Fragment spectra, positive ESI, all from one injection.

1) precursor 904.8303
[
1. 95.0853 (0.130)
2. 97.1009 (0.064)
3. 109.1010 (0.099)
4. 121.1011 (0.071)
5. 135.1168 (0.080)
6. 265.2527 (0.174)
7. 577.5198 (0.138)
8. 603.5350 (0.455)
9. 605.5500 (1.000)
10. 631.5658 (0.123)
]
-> [M+NH4]+ of TG 54:2, C57H106O6 (rule-based lipid annotation). Retention 28.6 min.
Peak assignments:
- 631.5658 C41H75O4+
- 605.5500 C39H73O4+
- 603.5350 C39H71O4+
- 577.5198 C37H69O4+
- 265.2527 C18H33O+
- 135.1168 C10H15+
- 121.1011 C9H13+
- 109.1010 C8H13+
- 97.1009 C7H13+
- 95.0853 C7H11+

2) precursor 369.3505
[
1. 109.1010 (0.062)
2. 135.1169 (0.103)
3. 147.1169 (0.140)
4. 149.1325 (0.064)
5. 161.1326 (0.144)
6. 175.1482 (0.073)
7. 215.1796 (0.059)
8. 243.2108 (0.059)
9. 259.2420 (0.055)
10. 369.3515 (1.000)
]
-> Ion formula C27H45+; adduct and structure open. Likely class: Steroids and steroid derivatives. Retention 28.0 min.
Peak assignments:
- 369.3515 C27H45+ precursor
- 259.2420 C19H31+
- 243.2108 C18H27+
- 215.1796 C16H23+
- 175.1482 C13H19+
- 161.1326 C12H17+
- 149.1325 C11H17+
- 147.1169 C11H15+
- 135.1169 C10H15+
- 109.1010 C8H13+

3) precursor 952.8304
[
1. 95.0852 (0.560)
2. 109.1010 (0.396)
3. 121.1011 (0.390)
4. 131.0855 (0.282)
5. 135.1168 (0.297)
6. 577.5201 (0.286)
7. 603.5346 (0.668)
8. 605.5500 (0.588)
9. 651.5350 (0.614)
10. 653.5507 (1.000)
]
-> Lipid: TG 58:6 (C61H106O6, [M+NH4]+). Retention 28.0 min.
Peak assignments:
- 653.5507 C43H73O4+
- 651.5350 C43H71O4+
- 605.5500 C39H73O4+
- 603.5346 C39H71O4+
- 577.5201 C37H69O4+
- 135.1168 C10H15+
- 131.0855 C10H11+
- 121.1011 C9H13+
- 109.1010 C8H13+
- 95.0852 C7H11+

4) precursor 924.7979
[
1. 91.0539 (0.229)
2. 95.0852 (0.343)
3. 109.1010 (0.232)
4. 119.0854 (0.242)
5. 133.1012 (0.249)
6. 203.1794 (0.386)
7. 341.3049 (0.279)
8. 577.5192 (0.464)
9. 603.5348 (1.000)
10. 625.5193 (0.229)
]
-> triacylglycerol; TG 56:6; C59H102O6; [M+NH4]+. Retention 27.7 min.
Peak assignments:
- 625.5193 C41H69O4+
- 603.5348 C39H71O4+
- 577.5192 C37H69O4+
- 341.3049 C21H41O3+
- 203.1794 C15H23+
- 133.1012 C10H13+
- 119.0854 C9H11+
- 109.1010 C8H13+
- 95.0852 C7H11+
- 91.0539 C7H7+

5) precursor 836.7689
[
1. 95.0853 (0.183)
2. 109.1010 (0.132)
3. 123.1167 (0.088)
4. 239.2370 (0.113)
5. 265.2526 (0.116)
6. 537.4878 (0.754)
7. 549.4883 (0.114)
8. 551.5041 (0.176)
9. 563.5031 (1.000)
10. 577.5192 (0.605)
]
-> Level 3: TG 49:1 | C52H98O6 | [M+NH4]+. Retention 27.9 min.
Peak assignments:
- 577.5192 C37H69O4+
- 563.5031 C36H67O4+
- 551.5041 C35H67O4+
- 549.4883 C35H65O4+
- 537.4878 C34H65O4+
- 265.2526 C18H33O+
- 239.2370 C16H31O+
- 123.1167 C9H15+
- 109.1010 C8H13+
- 95.0853 C7H11+

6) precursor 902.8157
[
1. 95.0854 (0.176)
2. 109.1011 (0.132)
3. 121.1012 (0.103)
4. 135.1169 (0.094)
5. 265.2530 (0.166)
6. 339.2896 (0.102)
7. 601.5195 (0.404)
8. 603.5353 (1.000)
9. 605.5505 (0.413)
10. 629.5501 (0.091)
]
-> [M+NH4]+ of TG 54:3, C57H104O6 (rule-based lipid annotation). Only the total of carbons and double bonds is known. Retention 28.4 min.
Peak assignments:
- 629.5501 C41H73O4+
- 605.5505 C39H73O4+
- 603.5353 C39H71O4+
- 601.5195 C39H69O4+
- 339.2896 C21H39O3+
- 265.2530 C18H33O+
- 135.1169 C10H15+
- 121.1012 C9H13+
- 109.1011 C8H13+
- 95.0854 C7H11+

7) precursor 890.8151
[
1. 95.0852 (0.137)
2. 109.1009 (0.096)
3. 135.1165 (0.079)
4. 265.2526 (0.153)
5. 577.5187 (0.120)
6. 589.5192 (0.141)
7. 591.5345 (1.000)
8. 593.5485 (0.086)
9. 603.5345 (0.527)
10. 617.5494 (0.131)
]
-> [M+NH4]+ of TG 53:2, C56H104O6 (rule-based lipid annotation). Retention 28.4 min.
Peak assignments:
- 617.5494 C40H73O4+
- 603.5345 C39H71O4+
- 593.5485 C38H73O4+
- 591.5345 C38H71O4+
- 589.5192 C38H69O4+
- 577.5187 C37H69O4+
- 265.2526 C18H33O+
- 135.1165 C10H15+
- 109.1009 C8H13+
- 95.0852 C7H11+

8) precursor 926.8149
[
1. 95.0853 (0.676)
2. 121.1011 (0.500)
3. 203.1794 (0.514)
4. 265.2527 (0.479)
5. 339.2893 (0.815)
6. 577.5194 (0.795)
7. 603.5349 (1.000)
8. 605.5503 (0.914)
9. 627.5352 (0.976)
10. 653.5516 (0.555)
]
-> Level 3: TG 56:5 | C59H104O6 | [M+NH4]+. Retention 28.0 min.
Peak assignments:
- 653.5516 C43H73O4+
- 627.5352 C41H71O4+
- 605.5503 C39H73O4+
- 603.5349 C39H71O4+
- 577.5194 C37H69O4+
- 339.2893 C21H39O3+
- 265.2527 C18H33O+
- 203.1794 C15H23+
- 121.1011 C9H13+
- 95.0853 C7H11+

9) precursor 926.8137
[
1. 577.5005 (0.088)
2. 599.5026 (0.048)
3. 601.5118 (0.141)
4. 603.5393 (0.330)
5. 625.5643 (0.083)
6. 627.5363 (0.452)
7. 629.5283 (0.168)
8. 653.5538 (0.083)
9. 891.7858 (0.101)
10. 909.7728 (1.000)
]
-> [M+NH4]+ of TG 56:5, C59H104O6 (rule-based lipid annotation). Retention 27.8 min.
Peak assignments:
- 627.5363 C41H71O4+
- 599.5026 C39H67O4+

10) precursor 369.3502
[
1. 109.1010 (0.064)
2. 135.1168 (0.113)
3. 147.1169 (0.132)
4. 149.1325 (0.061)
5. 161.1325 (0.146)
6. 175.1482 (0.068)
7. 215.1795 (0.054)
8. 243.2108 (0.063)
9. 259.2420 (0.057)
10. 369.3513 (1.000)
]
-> Ion formula C27H45+; adduct and structure open. Likely class: Steroids and steroid derivatives. Retention 28.4 min.
Peak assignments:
- 369.3513 C27H45+ precursor
- 259.2420 C19H31+
- 243.2108 C18H27+
- 215.1795 C16H23+
- 175.1482 C13H19+
- 161.1325 C12H17+
- 149.1325 C11H17+
- 147.1169 C11H15+
- 135.1168 C10H15+
- 109.1010 C8H13+

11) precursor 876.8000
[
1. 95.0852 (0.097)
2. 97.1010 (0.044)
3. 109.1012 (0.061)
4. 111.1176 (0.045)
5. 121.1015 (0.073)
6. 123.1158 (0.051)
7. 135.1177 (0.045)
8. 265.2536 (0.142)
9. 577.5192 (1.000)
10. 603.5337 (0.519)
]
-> Level 3: TG 52:2 | C55H102O6 | [M+NH4]+. Retention 28.0 min.
Peak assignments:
- 603.5337 C39H71O4+
- 577.5192 C37H69O4+
- 265.2536 C18H33O+
- 135.1177 C10H15+
- 123.1158 C9H15+
- 121.1015 C9H13+
- 111.1176 C8H15+
- 109.1012 C8H13+
- 97.1010 C7H13+
- 95.0852 C7H11+

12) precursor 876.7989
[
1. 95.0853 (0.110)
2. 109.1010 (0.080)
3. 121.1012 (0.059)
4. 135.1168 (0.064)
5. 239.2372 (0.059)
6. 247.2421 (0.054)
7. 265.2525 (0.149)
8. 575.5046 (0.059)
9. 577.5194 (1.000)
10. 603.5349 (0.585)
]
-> [M+NH4]+ of TG 52:2, C55H102O6 (rule-based lipid annotation). Retention 28.2 min.
Peak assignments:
- 603.5349 C39H71O4+
- 577.5194 C37H69O4+
- 575.5046 C37H67O4+
- 265.2525 C18H33O+
- 247.2421 C18H31+
- 239.2372 C16H31O+
- 135.1168 C10H15+
- 121.1012 C9H13+
- 109.1010 C8H13+
- 95.0853 C7H11+

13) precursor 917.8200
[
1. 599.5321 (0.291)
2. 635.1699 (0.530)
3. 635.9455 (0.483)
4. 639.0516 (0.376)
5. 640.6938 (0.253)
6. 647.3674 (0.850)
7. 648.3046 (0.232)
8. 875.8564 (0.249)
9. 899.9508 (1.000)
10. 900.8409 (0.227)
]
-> Unknown. Retention 27.7 min.

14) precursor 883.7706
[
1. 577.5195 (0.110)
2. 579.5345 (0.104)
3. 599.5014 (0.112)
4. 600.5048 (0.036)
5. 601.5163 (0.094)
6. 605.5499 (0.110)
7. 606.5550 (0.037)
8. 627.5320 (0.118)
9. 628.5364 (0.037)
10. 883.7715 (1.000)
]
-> Ion C55H104NaO6+, likely [M+Na]+ of C55H104O6; structure open. Retention 28.6 min.
Peak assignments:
- 883.7715 C55H104NaO6+ precursor
- 627.5320 C39H72NaO4+
- 599.5014 C37H68NaO4+
- 577.5195 C37H69O4+

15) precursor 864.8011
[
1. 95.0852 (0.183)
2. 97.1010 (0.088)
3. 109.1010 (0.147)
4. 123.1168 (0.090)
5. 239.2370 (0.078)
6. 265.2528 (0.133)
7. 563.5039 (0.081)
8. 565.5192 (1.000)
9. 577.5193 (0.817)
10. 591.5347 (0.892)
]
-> triacylglycerol; TG 51:1; C54H102O6; [M+NH4]+. Retention 28.3 min.
Peak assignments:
- 591.5347 C38H71O4+
- 577.5193 C37H69O4+
- 565.5192 C36H69O4+
- 563.5039 C36H67O4+
- 265.2528 C18H33O+
- 239.2370 C16H31O+
- 123.1168 C9H15+
- 109.1010 C8H13+
- 97.1010 C7H13+
- 95.0852 C7H11+

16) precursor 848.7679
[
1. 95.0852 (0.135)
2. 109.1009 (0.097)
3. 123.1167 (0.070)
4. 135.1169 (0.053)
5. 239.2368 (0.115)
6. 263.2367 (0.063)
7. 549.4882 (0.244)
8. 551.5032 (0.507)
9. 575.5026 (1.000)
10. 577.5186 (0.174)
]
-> Lipid: TG 50:2 (C53H98O6, [M+NH4]+). Only the total of carbons and double bonds is known. Retention 27.7 min.
Peak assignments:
- 577.5186 C37H69O4+
- 575.5026 C37H67O4+
- 551.5032 C35H67O4+
- 549.4882 C35H65O4+
- 263.2367 C18H31O+
- 239.2368 C16H31O+
- 135.1169 C10H15+
- 123.1167 C9H15+
- 109.1009 C8H13+
- 95.0852 C7H11+

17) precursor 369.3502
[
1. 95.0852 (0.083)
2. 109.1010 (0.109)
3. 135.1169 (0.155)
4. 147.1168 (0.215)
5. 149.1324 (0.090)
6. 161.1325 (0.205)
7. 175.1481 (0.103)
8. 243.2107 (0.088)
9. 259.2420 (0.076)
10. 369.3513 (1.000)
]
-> Ion formula C27H45+; adduct and structure open. Retention 27.7 min.
Peak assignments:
- 369.3513 C27H45+ precursor
- 259.2420 C19H31+
- 243.2107 C18H27+
- 175.1481 C13H19+
- 161.1325 C12H17+
- 149.1324 C11H17+
- 147.1168 C11H15+
- 135.1169 C10H15+
- 109.1010 C8H13+
- 95.0852 C7H11+

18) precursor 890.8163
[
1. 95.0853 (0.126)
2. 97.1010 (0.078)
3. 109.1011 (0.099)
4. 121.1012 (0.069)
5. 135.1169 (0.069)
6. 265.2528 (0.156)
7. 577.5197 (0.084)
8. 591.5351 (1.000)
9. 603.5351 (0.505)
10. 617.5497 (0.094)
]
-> Lipid: TG 53:2 (C56H104O6, [M+NH4]+). Retention 28.3 min.
Peak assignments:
- 617.5497 C40H73O4+
- 603.5351 C39H71O4+
- 591.5351 C38H71O4+
- 577.5197 C37H69O4+
- 265.2528 C18H33O+
- 135.1169 C10H15+
- 121.1012 C9H13+
- 109.1011 C8H13+
- 97.1010 C7H13+
- 95.0853 C7H11+

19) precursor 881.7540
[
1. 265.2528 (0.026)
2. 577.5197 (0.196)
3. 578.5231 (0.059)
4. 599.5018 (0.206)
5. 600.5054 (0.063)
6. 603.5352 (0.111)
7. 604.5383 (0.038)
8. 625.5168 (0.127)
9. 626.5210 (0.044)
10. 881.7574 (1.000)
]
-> Ion C55H102NaO6+, likely [M+Na]+ of C55H102O6; structure open. Likely class: Glycerolipids. Retention 28.1 min.
Peak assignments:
- 881.7574 C55H102NaO6+ precursor
- 625.5168 C39H70NaO4+
- 603.5352 C39H71O4+
- 577.5197 C37H69O4+
- 265.2528 C18H33O+

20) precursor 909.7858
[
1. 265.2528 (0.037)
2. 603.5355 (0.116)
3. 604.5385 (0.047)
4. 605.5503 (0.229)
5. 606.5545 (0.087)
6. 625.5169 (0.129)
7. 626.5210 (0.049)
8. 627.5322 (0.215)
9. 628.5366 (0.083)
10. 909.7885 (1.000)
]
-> Ion C57H106NaO6+, likely [M+Na]+ of C57H106O6; structure open. Likely class: Glycerolipids. Retention 28.6 min.
Peak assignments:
- 909.7885 C57H106NaO6+ precursor
- 625.5169 C39H70NaO4+
- 603.5355 C39H71O4+
- 265.2528 C18H33O+

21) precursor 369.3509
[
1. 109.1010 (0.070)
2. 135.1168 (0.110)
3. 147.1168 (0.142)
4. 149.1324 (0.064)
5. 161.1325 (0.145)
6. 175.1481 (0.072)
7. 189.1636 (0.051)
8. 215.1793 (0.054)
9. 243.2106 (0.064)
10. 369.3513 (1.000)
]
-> Ion formula C27H45+; adduct and structure open. Likely class: Steroids and steroid derivatives. Retention 28.3 min.
Peak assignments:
- 369.3513 C27H45+ precursor
- 243.2106 C18H27+
- 215.1793 C16H23+
- 189.1636 C14H21+
- 175.1481 C13H19+
- 161.1325 C12H17+
- 149.1324 C11H17+
- 147.1168 C11H15+
- 135.1168 C10H15+
- 109.1010 C8H13+

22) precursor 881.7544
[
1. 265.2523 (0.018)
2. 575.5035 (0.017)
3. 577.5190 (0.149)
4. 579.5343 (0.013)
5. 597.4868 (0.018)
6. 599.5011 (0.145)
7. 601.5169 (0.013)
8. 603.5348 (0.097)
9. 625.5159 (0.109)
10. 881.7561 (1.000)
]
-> Ion C55H102NaO6+, likely [M+Na]+ of C55H102O6; structure open. Retention 28.2 min.
Peak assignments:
- 881.7561 C55H102NaO6+ precursor
- 625.5159 C39H70NaO4+
- 603.5348 C39H71O4+
- 597.4868 C37H66NaO4+
- 577.5190 C37H69O4+
- 575.5035 C37H67O4+
- 265.2523 C18H33O+

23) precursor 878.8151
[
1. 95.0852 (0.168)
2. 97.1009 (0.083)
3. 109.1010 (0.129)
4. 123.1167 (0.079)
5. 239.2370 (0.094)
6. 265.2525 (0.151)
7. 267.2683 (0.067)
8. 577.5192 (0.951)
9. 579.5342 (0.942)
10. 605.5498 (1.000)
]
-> triacylglycerol; TG 52:1; C55H104O6; [M+NH4]+. Retention 28.6 min.
Peak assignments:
- 605.5498 C39H73O4+
- 579.5342 C37H71O4+
- 577.5192 C37H69O4+
- 267.2683 C18H35O+
- 265.2525 C18H33O+
- 239.2370 C16H31O+
- 123.1167 C9H15+
- 109.1010 C8H13+
- 97.1009 C7H13+
- 95.0852 C7H11+

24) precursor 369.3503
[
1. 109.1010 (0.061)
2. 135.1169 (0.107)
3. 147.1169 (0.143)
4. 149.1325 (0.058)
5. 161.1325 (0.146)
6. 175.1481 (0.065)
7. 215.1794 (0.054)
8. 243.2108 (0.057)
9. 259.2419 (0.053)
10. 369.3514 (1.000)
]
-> Ion formula C27H45+; adduct and structure open. Likely class: Steroids and steroid derivatives. Retention 28.6 min.
Peak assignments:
- 369.3514 C27H45+ precursor
- 259.2419 C19H31+
- 243.2108 C18H27+
- 215.1794 C16H23+
- 175.1481 C13H19+
- 161.1325 C12H17+
- 149.1325 C11H17+
- 147.1169 C11H15+
- 135.1169 C10H15+
- 109.1010 C8H13+

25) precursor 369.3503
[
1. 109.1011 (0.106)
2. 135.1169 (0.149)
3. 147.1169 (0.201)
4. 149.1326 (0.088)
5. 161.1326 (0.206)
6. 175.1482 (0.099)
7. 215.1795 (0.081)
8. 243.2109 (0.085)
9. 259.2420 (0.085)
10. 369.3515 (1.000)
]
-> Ion formula C27H45+; adduct and structure open. Retention 27.8 min.
Peak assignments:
- 369.3515 C27H45+ precursor
- 259.2420 C19H31+
- 243.2109 C18H27+
- 215.1795 C16H23+
- 175.1482 C13H19+
- 161.1326 C12H17+
- 149.1326 C11H17+
- 147.1169 C11H15+
- 135.1169 C10H15+
- 109.1011 C8H13+

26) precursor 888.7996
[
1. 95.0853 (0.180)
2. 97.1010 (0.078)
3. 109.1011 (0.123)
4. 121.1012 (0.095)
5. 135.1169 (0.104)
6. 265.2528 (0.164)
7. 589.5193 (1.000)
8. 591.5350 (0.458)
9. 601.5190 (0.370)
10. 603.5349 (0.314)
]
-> Level 3: TG 53:3 | C56H102O6 | [M+NH4]+. Retention 27.9 min.
Peak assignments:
- 603.5349 C39H71O4+
- 601.5190 C39H69O4+
- 591.5350 C38H71O4+
- 589.5193 C38H69O4+
- 265.2528 C18H33O+
- 135.1169 C10H15+
- 121.1012 C9H13+
- 109.1011 C8H13+
- 97.1010 C7H13+
- 95.0853 C7H11+

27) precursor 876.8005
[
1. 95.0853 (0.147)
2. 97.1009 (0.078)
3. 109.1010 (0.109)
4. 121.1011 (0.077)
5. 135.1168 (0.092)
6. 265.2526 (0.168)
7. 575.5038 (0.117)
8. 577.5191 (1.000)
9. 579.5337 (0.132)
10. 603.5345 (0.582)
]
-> triacylglycerol; TG 52:2; C55H102O6; [M+NH4]+. Retention 28.4 min.
Peak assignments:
- 603.5345 C39H71O4+
- 579.5337 C37H71O4+
- 577.5191 C37H69O4+
- 575.5038 C37H67O4+
- 265.2526 C18H33O+
- 135.1168 C10H15+
- 121.1011 C9H13+
- 109.1010 C8H13+
- 97.1009 C7H13+
- 95.0853 C7H11+

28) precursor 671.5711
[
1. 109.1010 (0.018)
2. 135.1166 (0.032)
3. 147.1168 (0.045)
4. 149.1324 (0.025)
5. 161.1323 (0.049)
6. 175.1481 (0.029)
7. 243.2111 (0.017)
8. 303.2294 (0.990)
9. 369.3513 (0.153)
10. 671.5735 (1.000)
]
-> [M+Na]+ of C45H76O2. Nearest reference: CE 18:2; the fit is partial. Compound class: cholesteryl ester. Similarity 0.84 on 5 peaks. Retention 28.5 min.
Peak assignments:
- 671.5735 C45H76NaO2+ precursor
- 369.3513 C27H45+
- 303.2294 C18H32NaO2+
- 161.1323 C12H17+

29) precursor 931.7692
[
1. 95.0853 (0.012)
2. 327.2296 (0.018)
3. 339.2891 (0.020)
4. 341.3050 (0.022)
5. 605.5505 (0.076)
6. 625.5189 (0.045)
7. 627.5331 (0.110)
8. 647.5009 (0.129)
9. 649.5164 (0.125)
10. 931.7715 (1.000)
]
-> Ion C59H104NaO6+, likely [M+Na]+ of C59H104O6; structure open. Likely class: Glycerolipids. Retention 28.1 min.
Peak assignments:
- 931.7715 C59H104NaO6+ precursor
- 647.5009 C41H68NaO4+
- 605.5505 C39H73O4+
- 341.3050 C21H41O3+
- 339.2891 C21H39O3+
- 327.2296 C20H32NaO2+
- 95.0853 C7H11+

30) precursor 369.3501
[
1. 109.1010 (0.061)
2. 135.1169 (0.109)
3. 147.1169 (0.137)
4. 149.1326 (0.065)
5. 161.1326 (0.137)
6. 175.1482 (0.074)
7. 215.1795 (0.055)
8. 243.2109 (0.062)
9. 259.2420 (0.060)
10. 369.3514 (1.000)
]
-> Ion formula C27H45+; adduct and structure open. Likely class: Steroids and steroid derivatives. Retention 28.1 min.
Peak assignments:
- 369.3514 C27H45+ precursor
- 259.2420 C19H31+
- 243.2109 C18H27+
- 215.1795 C16H23+
- 175.1482 C13H19+
- 161.1326 C12H17+
- 149.1326 C11H17+
- 147.1169 C11H15+
- 135.1169 C10H15+
- 109.1010 C8H13+

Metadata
Source: Homo sapiens
MS platform: LTQ Velos ETD
Material: blood plasma
Method: LC-MS/MS lipidomics positive mode
Clinical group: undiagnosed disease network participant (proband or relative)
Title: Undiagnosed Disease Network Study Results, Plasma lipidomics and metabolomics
